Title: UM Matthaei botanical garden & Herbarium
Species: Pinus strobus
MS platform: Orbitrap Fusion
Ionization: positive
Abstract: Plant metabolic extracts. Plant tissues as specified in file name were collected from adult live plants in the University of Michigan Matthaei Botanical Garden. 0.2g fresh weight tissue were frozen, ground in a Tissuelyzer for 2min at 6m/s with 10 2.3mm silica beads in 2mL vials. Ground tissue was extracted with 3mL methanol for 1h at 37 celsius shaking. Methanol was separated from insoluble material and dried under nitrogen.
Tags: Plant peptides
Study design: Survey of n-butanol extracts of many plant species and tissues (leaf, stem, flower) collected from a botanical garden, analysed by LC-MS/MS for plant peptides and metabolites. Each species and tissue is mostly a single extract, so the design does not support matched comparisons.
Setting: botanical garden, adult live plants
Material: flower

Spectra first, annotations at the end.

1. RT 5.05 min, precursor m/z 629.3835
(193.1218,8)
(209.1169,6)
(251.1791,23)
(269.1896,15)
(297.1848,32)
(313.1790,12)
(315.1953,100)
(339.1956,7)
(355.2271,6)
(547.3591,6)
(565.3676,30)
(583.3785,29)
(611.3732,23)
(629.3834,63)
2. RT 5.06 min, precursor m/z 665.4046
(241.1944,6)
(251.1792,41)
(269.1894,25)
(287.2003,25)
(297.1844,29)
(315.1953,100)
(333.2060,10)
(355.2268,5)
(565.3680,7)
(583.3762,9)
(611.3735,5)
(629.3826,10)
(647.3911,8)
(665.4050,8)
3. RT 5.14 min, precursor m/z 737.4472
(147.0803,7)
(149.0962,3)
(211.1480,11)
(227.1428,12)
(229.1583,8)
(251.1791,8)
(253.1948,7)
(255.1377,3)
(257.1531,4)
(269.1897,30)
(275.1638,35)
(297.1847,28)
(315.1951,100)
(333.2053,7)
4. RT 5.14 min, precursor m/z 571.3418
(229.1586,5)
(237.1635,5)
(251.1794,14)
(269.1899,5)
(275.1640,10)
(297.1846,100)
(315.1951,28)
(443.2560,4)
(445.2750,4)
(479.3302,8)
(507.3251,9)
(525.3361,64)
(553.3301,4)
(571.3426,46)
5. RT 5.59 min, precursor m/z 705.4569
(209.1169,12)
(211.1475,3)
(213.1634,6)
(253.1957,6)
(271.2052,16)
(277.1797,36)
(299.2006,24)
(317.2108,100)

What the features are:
1 (629.3835): Ion formula C40H53O6+; adduct and structure open.
Fragment ions: m/z 193.1218 C12H17O2+; m/z 209.1169 C12H17O3+; m/z 251.1791 C19H23+; m/z 269.1896 C19H25O+; m/z 297.1848 C20H25O2+; m/z 313.1790 C20H25O3+; m/z 315.1953 C20H27O3+; m/z 339.1956 C22H27O3+; m/z 355.2271 C23H31O3+; m/z 547.3591 C39H47O2+; m/z 565.3676 C39H49O3+; m/z 583.3785 C39H51O4+; m/z 611.3732 C40H51O5+; m/z 629.3834 precursor
2 (665.4046): Ion formula C40H57O8+; adduct and structure open.
Fragment ions: m/z 241.1944 C18H25+; m/z 251.1792 C19H23+; m/z 269.1894 C19H25O+; m/z 287.2003 C19H27O2+; m/z 297.1844 C20H25O2+; m/z 315.1953 C20H27O3+; m/z 333.2060 C20H29O4+; m/z 355.2268 C23H31O3+; m/z 565.3680 C39H49O3+; m/z 583.3762 C39H51O4+; m/z 611.3735 C40H51O5+; m/z 629.3826 C40H53O6+; m/z 665.4050 precursor
3 (737.4472): Ion formula C40H65O12+; adduct and structure open.
Fragment ions: m/z 147.0803 C10H11O+; m/z 211.1480 C16H19+; m/z 227.1428 C16H19O+; m/z 229.1583 C16H21O+; m/z 251.1791 C19H23+; m/z 253.1948 C19H25+; m/z 269.1897 C19H25O+; m/z 275.1638 C17H23O3+; m/z 297.1847 C20H25O2+; m/z 315.1951 C20H27O3+; m/z 333.2053 C20H29O4+
4 (571.3418): Best ion formula, uncertain: C37H47O5+.
Fragment ions: m/z 229.1586 C16H21O+; m/z 237.1635 C18H21+; m/z 251.1794 C19H23+; m/z 269.1899 C19H25O+; m/z 275.1640 C17H23O3+; m/z 297.1846 C20H25O2+; m/z 315.1951 C20H27O3+; m/z 479.3302 C35H43O+; m/z 507.3251 C36H43O2+; m/z 525.3361 C36H45O3+; m/z 571.3426 precursor
5 (705.4569): Ion formula C40H65O10+; adduct and structure open.
Fragment ions: m/z 209.1169 C12H17O3+; m/z 213.1634 C16H21+; m/z 253.1957 C19H25+; m/z 271.2052 C19H27O+; m/z 277.1797 C17H25O3+; m/z 299.2006 C20H27O2+; m/z 317.2108 C20H29O3+
